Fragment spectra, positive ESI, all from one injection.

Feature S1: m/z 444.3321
60.081 231 C3H10N+
69.070 25
81.070 63 C6H9+
83.085 39
85.029 999 C4H5O2+
95.085 69 C7H11+
107.085 24
109.101 58 C8H13+
121.101 56 C9H13+
135.116 56 C10H15+
144.101 59 C7H14NO2+
149.132 25
159.117 38
205.194 66 C15H25+
223.204 58
287.222 241 C16H31O4+
353.229 48
444.327 567 C24H46NO6+ (precursor)
Assignment: acylcarnitine; CAR 17:1;O2; C24H45NO6; [M+H]+. RT = 337 s

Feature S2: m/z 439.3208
81.070 361 C6H9+
93.070 294 C7H9+
95.086 463 C7H11+
107.086 518 C8H11+
109.101 999 C8H13+
119.086 434 C9H11+
121.101 421 C9H13+
133.101 420 C10H13+
135.117 512 C10H15+
147.117 340 C11H15+
149.096 806 C10H13O+
159.117 366 C12H15+
161.133 312 C12H17+
173.133 353 C13H17+
175.148 794 C13H19+
177.164 348 C13H21+
189.164 383 C14H21+
439.316 392 C29H43O3+ (precursor)
Assignment: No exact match. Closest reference: a known compound, CC1(C(=O)O)CCC2(C)CCC3(C)C(=C2C1)CC(=O)C1C2(C)CCC(=O)C(C)(C)C2CCC13C ([M+H]+ 469.3312), shifted by -30.0106 (-CH2O). That gives C29H42O3 ([M+H]+). The formula is firmer than the structure. RT = 338 s

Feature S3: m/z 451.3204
95.085 459 C7H11+
107.085 277 C8H11+
109.101 519 C8H13+
119.086 248 C9H11+
121.101 246 C9H13+
133.101 314 C10H13+
135.117 241 C10H15+
145.101 307 C11H13+
147.117 230 C11H15+
159.117 375 C12H15+
161.133 211 C12H17+
173.133 373 C13H17+
185.132 208 C14H17+
189.164 210 C14H21+
201.164 526 C15H21+
203.179 222 C15H23+
215.180 321 C16H23+
451.320 999 C30H43O3+ (precursor)
Assignment: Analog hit: a known compound | CC(=CCCC(C)C1CCC2(C)C3=CCC4C(C)(C)C(=O)CCC4(C)C3CCC12C)C(=O)O | [M+H]+ | delta -4.0313 | -H4. So [M+H]+ of C30H42O3. Reads as four fewer hydrogens (two more double bonds or rings). The link is tentative. RT = 339 s

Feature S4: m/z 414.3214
55.055 68 C4H7+
60.081 241 C3H10N+
67.055 197 C5H7+
69.070 228 C5H9+
81.070 431 C6H9+
83.086 168 C6H11+
85.029 208 C4H5O2+
95.086 750 C7H11+
97.101 303 C7H13+
109.101 425 C8H13+
111.117 226 C8H15+
123.117 234 C9H15+
137.133 185 C10H17+
144.102 79 C7H14NO2+
193.195 190 C14H25+
211.206 222 C14H27O+
355.248 62 C20H35O5+ (C3H9N lost)
414.321 999 C23H44NO5+ (precursor)
Assignment: Composition C23H44NO5+; not identified further. RT = 342 s

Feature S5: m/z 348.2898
69.070 17 C5H9+
80.050 304 C5H6N+
83.086 17 C6H11+
177.132 17
215.839 17
348.290 999 C22H38NO2+ (precursor)
Assignment: Composition C22H38NO2+; not identified further. RT = 352 s

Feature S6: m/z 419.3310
81.070 253 C6H9+
95.086 479 C7H11+
105.070 220 C8H9+
107.085 289 C8H11+
109.101 314 C8H13+
119.085 318 C9H11+
121.101 234 C9H13+
133.101 345 C10H13+
145.101 312 C11H13+
147.117 267 C11H15+
159.117 301 C12H15+
161.132 215 C12H17+
173.133 321 C13H17+
187.148 234 C14H19+
189.163 220 C14H21+
199.148 223 C15H19+
201.164 291 C15H21+
419.331 999 C30H43O+ (precursor)
Assignment: Ion formula probably C30H43O+. RT = 359 s

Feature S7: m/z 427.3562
81.070 738 C6H9+
93.070 336 C7H9+
95.086 714 C7H11+
107.086 421 C8H11+
109.101 999 C8H13+
121.101 687 C9H13+
123.117 819 C9H15+
133.102 369 C10H13+
135.117 698 C10H15+
147.117 322 C11H15+
149.132 290 C11H17+
161.132 338 C12H17+
175.148 525 C13H19+
177.164 917 C13H21+
189.164 888 C14H21+
191.179 408 C14H23+
409.346 272 C29H45O+ (H2O lost)
427.360 588 C29H47O2+ (precursor)
Assignment: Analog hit: Allobetulin | CC1(C)CCC23CCC4(C)C(CCC5C6(C)CCC(O)C(C)(C)C6CCC54C)C2C1OC3 | [M+H-H2O]+ | delta +1.9793 | +O -CH2. That gives C29H47O2+. Treat the relationship as a lead only. RT = 368 s

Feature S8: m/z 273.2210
95.086 152 C7H11+
121.101 362 C9H13+
133.101 101 C10H13+
135.117 80 C10H15+
144.995 82
150.118 74
159.117 83 C12H15+
173.132 89 C13H17+
185.133 119 C14H17+ (C5H12O lost)
199.148 88 C15H19+ (C4H10O lost)
201.164 128 C15H21+ (C4H8O lost)
215.181 71
223.280 74
255.211 327 C19H27+ (H2O lost)
273.221 999 C19H29O+ (precursor)
Assignment: Composition C19H29O+; not identified further. RT = 370 s

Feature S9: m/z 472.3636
60.081 347 C3H10N+
71.011 47
85.028 999 C4H5O2+
95.085 69 C7H11+
121.101 94 C9H13+
128.846 58
228.266 61
300.073 55
315.253 135 C18H35O4+
419.721 70
472.364 635 C26H50NO6+ (precursor)
Assignment: Lipid: CAR 19:1;O2 (C26H49NO6, [M+H]+). RT = 372 s

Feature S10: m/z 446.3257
50.014 39
51.052 38
89.953 45
123.044 58 C7H7O2+
136.076 999 C8H10NO+
148.893 51
165.055 459 C9H9O3+
182.081 756 C9H12NO3+
395.866 64
Assignment: Composition C27H44NO4+; not identified further. RT = 385 s

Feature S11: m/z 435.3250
81.070 237 C6H9+
93.070 151 C7H9+
95.085 313 C7H11+
107.086 260 C8H11+
109.101 348 C8H13+
119.086 169 C9H11+
121.101 183 C9H13+
133.101 237 C10H13+
145.101 246 C11H13+
147.117 147 C11H15+
159.117 277 C12H15+
161.132 147 C12H17+
173.132 152 C13H17+
187.149 267 C14H19+
189.164 350 C14H21+
199.148 148 C15H19+
201.164 495 C15H21+
435.325 999 C30H43O2+ (precursor)
Assignment: Composition C30H43O2+; not identified further. RT = 390 s

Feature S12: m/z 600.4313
57.070 437 C4H9+
59.049 85 C3H7O+
60.076 60
71.086 384 C5H11+
73.065 107 C4H9O+
85.101 153 C6H13+
87.044 72 C4H7O2+
89.060 765 C4H9O2+
97.037 76
103.039 999 C4H7O3+
105.913 62
111.003 79
354.202 73
394.026 86
399.480 72
Assignment: Ion C29H62NO11+, likely [M+NH4]+ of C29H58O11; structure open. RT = 402 s.
Candidates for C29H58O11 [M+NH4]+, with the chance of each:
  CCCCCCCCCCCOCCOCCOCCOCCOCCOCCOCCOCCOCC(=O)O (in silico) (19%)
  other (81%)

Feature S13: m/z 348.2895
62.060 999 C2H8NO+
67.055 168 C5H7+
81.070 116 C6H9+
93.070 72 C7H9+
105.070 143 C8H9+
107.085 78 C8H11+
119.086 130 C9H11+
121.101 64 C9H13+
131.086 59 C10H11+
133.102 118 C10H13+
135.117 50 C10H15+
179.143 57 C12H19O+
189.164 54 C14H21+
203.180 167 C15H23+
245.227 126 C18H29+
269.226 71 C20H29+ (C2H9NO2 lost)
287.237 190 C20H31O+ (C2H7NO lost)
348.290 379 C22H38NO2+ (precursor)
Assignment: Level 3: NAE 20:4 | C22H37NO2 | [M+H]+. RT = 420 s

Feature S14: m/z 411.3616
81.070 851 C6H9+
93.070 256 C7H9+
95.085 750 C7H11+
107.086 461 C8H11+
109.101 827 C8H13+
121.101 811 C9H13+
123.117 964 C9H15+
133.101 332 C10H13+
135.117 619 C10H15+
149.132 498 C11H17+
161.132 284 C12H17+
163.148 361 C12H19+
175.148 396 C13H19+
177.164 707 C13H21+
189.164 407 C14H21+
191.180 365 C14H23+
203.179 403 C15H23+
411.362 999 C29H47O+ (precursor)
Assignment: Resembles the [M+H-H2O]+ spectrum of Ursolic acid (CC1CCC2(C(=O)O)CCC3(C)C(=CCC4C5(C)CCC(O)C(C)(C)C5CCC43C)C2C1C, m/z 439.3571); the precursor differs by -CO. Ion formula C29H47O+. The scaffold is a hypothesis. RT = 423 s

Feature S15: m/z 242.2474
57.070 44 C4H9+
71.086 24 C5H11+
74.060 26 C3H8NO+
88.076 137 C4H10NO+
102.091 58 C5H12NO+
242.248 999 C15H32NO+ (precursor)
Assignment: Ion C15H32NO+, likely [M+H]+ of C15H31NO; structure open. RT = 427 s.
Candidates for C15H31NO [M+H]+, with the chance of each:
  4-undecylmorpholine, CCCCCCCCCCCN1CCOCC1 (42%)
  Pentadecanamide, CCCCCCCCCCCCCCC(N)=O (20%)
  N-tridecylacetamide, CCCCCCCCCCCCCNC(C)=O (5%)
  other (33%)

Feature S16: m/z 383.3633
86.096 441 C5H12N+
128.107 509 C7H14NO+
145.134 999 C7H17N2O+
204.875 80
324.326 94 C21H42NO+ (C2H5NO lost)
383.363 294 C23H47N2O2+ (precursor)
Assignment: Ion C23H47N2O2+, likely [M+H]+ of C23H46N2O2; structure open. RT = 444 s.
Candidates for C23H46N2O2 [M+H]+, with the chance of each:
  CCCCCCCCCCCCCCCC(=O)NCCCCCNC(C)=O (in silico) (19%)
  other (81%)

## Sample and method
Source: Mus musculus
Acquired on: Q Exactive
Preparation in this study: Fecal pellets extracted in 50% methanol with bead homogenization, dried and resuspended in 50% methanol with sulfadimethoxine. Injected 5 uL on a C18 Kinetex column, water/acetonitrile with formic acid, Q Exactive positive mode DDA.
Time: day 48
Treatment: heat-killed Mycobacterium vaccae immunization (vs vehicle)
Social defeat: SHC
Method: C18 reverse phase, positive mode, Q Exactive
Strain: C57BL/6N
Material: feces
Latitude and longitude as deposited: 40.10 N, 107.25 W
Setting: normal light:dark cycle
Data set: ONR Primary - Stool
Keywords: GNPS, stool, sleep, metabolomics
Repository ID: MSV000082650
